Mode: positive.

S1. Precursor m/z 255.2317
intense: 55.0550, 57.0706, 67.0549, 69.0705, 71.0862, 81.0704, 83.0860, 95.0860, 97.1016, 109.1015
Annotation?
The ion is C16H31O2+. Likely class: Fatty Acyls. (p = 1.00). Observed at 0.1 min.
Annotated peaks: m/z 55.0550 C4H7+; m/z 57.0706 C4H9+ loss of C12H22O2; m/z 67.0549 C5H7+ loss of C11H24O2; m/z 69.0705 C5H9+ loss of C11H22O2; m/z 71.0862 C5H11+ loss of C11H20O2; m/z 81.0704 C6H9+ loss of C10H22O2; m/z 83.0860 C6H11+ loss of C10H20O2; m/z 95.0860 C7H11+ loss of C9H20O2; m/z 97.1016 C7H13+ loss of C9H18O2; m/z 109.1015 C8H13+ loss of C8H18O2

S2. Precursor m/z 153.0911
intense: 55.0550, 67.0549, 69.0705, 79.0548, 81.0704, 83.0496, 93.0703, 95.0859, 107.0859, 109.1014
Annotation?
The ion is C9H13O2+. (p = 1.00). Observed at 0.1 min.
Annotated peaks: m/z 55.0550 C4H7+ loss of C5H6O2; m/z 67.0549 C5H7+ loss of C4H6O2; m/z 69.0705 C5H9+ loss of C4H4O2; m/z 79.0548 C6H7+ loss of C3H6O2; m/z 81.0704 C6H9+ loss of C3H4O2; m/z 83.0496 C5H7O+ loss of C4H6O; m/z 93.0703 C7H9+ loss of C2H4O2; m/z 95.0859 C7H11+ loss of C2H2O2; m/z 107.0859 C8H11+ loss of CH2O2; m/z 109.1014 C8H13+ loss of CO2

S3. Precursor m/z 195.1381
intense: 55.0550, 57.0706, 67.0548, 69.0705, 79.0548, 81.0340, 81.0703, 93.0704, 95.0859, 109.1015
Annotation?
The ion is C12H19O2+. (p = 1.00). Observed at 0.2 min.
Annotated peaks: m/z 55.0550 C4H7+ loss of C8H12O2; m/z 57.0706 C4H9+ loss of C8H10O2; m/z 67.0548 C5H7+ loss of C7H12O2; m/z 69.0705 C5H9+ loss of C7H10O2; m/z 79.0548 C6H7+ loss of C6H12O2; m/z 81.0340 C5H5O+ loss of C7H14O; m/z 81.0703 C6H9+ loss of C6H10O2; m/z 93.0704 C7H9+ loss of C5H10O2; m/z 95.0859 C7H11+ loss of C5H8O2; m/z 109.1015 C8H13+ loss of C4H6O2

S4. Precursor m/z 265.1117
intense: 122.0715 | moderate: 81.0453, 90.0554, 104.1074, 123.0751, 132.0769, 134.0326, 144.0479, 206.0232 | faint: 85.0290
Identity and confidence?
The ion is C12H17N4OS+. Likely class: Diazines. (p = 1.00). Observed at 0.3 min.
Annotated peaks: m/z 81.0453 C4H5N2+ loss of C8H12N2OS; m/z 122.0715 C6H8N3+ loss of C6H9NOS; m/z 144.0479 C6H10NOS+ loss of C6H7N3

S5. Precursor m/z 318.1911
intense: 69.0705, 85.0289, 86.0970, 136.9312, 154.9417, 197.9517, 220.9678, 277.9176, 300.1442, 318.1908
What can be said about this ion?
Level 3: CAR 8:1;O2 | C15H27NO6 | [M+H]+. Observed at 0.5 min.
Annotated peaks: m/z 69.0705 C5H9+; m/z 85.0289 C4H5O2+; m/z 86.0970 C5H12N+; m/z 318.1908 precursor

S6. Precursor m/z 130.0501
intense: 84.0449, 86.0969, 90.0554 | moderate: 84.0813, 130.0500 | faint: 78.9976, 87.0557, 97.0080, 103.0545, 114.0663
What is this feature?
The ion is C5H8NO3+. Likely class: Carboxylic acids and derivatives. (p = 0.99). Observed at 0.5 min.
Possible structures (probability): 0.30 Pyroglutamic acid, O=C1CCC(C(=O)O)N1 as [M+H]+; 0.04 glutamic acid, NC(CCC(=O)O)C(=O)O as [M+H-H2O]+; 0.66 none of these
Annotated peaks: m/z 84.0449 C4H6NO+ loss of CH2O2; m/z 130.0500 precursor

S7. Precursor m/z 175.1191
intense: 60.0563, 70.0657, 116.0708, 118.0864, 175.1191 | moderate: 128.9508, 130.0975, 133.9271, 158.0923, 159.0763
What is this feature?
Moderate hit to Arginine, N=C(N)NCCCC(N)C(=O)O; C6H14N4O2 as [M+H]+. The formula is firmer than the structure. (Carboxylic acids and derivatives). Observed at 0.5 min.
Annotated peaks: m/z 70.0657 C4H8N+ loss of C2H7N3O2; m/z 116.0708 C5H10NO2+ loss of CH5N3; m/z 130.0975 C5H12N3O+ loss of CH3NO; m/z 158.0923 C6H12N3O2+ loss of NH3; m/z 175.1191 precursor

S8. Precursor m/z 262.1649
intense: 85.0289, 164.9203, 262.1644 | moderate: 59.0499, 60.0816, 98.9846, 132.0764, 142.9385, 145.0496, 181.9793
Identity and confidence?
[M+H]+ of CAR 5:0;O, C12H23NO5 (rule-based lipid annotation). Observed at 0.5 min.
Annotated peaks: m/z 59.0499 C3H7O+; m/z 60.0816 C3H10N+; m/z 85.0289 C4H5O2+ loss of C8H19NO3; m/z 145.0496 C6H9O4+ loss of C6H15NO; m/z 262.1644 precursor

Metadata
Organism: Mus musculus
Mass spectrometer: Q Exactive
Study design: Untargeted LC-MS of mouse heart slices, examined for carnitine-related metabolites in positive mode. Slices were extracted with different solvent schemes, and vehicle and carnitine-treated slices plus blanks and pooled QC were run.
Extract: methanol-water (1:1)
Material: heart slices
Method: C8 column, positive mode, Q Exactive
Latitude and longitude as deposited: 35.19 N, 97.44 W
Study: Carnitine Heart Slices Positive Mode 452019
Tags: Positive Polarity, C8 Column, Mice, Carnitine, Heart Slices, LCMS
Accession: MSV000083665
